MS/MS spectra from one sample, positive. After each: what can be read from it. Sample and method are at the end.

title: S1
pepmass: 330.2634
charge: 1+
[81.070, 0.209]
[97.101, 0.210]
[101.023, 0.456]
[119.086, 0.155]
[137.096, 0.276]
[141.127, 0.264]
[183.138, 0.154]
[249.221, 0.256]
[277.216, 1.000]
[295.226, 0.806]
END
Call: The ion is C18H36NO4+. tR 306 s.
Fragment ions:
- 81.070: C6H9+
- 97.101: C7H13+
- 101.023: C4H5O3+
- 119.086: C9H11+
- 137.096: C9H13O+
- 141.127: C9H17O+
- 183.138: C11H19O2+
- 249.221: C17H29O+ (loss of CH7NO3)
- 277.216: C18H29O2+ (loss of 2 H2O + NH3)
- 295.226: C18H31O3+ (loss of H2O + NH3)

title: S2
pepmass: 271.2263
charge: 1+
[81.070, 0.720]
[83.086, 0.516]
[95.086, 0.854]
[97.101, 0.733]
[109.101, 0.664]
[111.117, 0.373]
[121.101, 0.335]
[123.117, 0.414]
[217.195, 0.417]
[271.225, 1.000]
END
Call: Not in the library, but it fragments like 12-Hydroxy lauric acid (O=C(O)CCCCCCCCCCCO) offset by +54.0470 = +C4H6. Likely C16H30O3, observed as [M+H]+. Treat the relationship as a lead only. tR 307 s.
Fragment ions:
- 81.070: C6H9+
- 83.086: C6H11+
- 95.086: C7H11+
- 97.101: C7H13+
- 109.101: C8H13+
- 111.117: C8H15+
- 121.101: C9H13+
- 123.117: C9H15+
- 217.195: C16H25+ (loss of 3 H2O)
- 271.225: precursor

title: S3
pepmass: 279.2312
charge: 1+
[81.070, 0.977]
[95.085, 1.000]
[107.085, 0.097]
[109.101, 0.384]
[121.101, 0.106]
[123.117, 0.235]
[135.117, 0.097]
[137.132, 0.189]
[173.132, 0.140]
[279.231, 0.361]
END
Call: C18H30O2, seen as [M+H]+: FA 18:3. (fatty acid). tR 308 s.
Fragment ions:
- 81.070: C6H9+
- 95.085: C7H11+
- 107.085: C8H11+
- 109.101: C8H13+
- 121.101: C9H13+
- 123.117: C9H15+
- 135.117: C10H15+
- 137.132: C10H17+
- 279.231: precursor

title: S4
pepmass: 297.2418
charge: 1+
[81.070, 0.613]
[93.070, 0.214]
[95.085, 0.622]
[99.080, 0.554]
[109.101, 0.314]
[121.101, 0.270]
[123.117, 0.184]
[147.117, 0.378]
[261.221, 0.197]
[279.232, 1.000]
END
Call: The ion is C18H33O3+. tR 310 s.
Fragment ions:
- 81.070: C6H9+
- 93.070: C7H9+
- 95.085: C7H11+
- 99.080: C6H11O+
- 109.101: C8H13+
- 121.101: C9H13+
- 123.117: C9H15+
- 147.117: C11H15+
- 261.221: C18H29O+ (loss of 2 H2O)
- 279.232: C18H31O2+ (loss of H2O)

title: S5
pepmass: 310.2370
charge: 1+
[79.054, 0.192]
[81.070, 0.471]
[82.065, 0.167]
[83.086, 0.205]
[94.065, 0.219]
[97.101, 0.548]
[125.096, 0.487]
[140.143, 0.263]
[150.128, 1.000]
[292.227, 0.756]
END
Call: The ion is C18H32NO3+. tR 311 s.
Fragment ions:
- 79.054: C6H7+
- 81.070: C6H9+
- 82.065: C5H8N+
- 83.086: C6H11+
- 94.065: C6H8N+
- 97.101: C7H13+
- 125.096: C8H13O+
- 140.143: C9H18N+
- 150.128: C10H16N+
- 292.227: C18H30NO2+ (loss of H2O)

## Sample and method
Species: Homo sapiens
Mass spectrometer: Q Exactive
Run details: clinical group: no disease reported; method: C18 reverse phase, ESI positive, Q Exactive; extract: methanol-water (1:1); material: tooth powder
Dataset: phase2 1000 teeth
Accession: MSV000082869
